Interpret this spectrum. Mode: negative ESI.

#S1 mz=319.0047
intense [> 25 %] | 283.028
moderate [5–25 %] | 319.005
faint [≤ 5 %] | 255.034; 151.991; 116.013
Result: C15H10Cl2N2O2, seen as [M-H]-; assigned to lorazepam, O=C1Nc2ccc(Cl)cc2C(c2ccccc2Cl)=NC1O.
Possible structures for C15H10Cl2N2O2 [M-H]- (probability): lorazepam, O=C1Nc2ccc(Cl)cc2C(c2ccccc2Cl)=NC1O: 100% | not listed: 0%
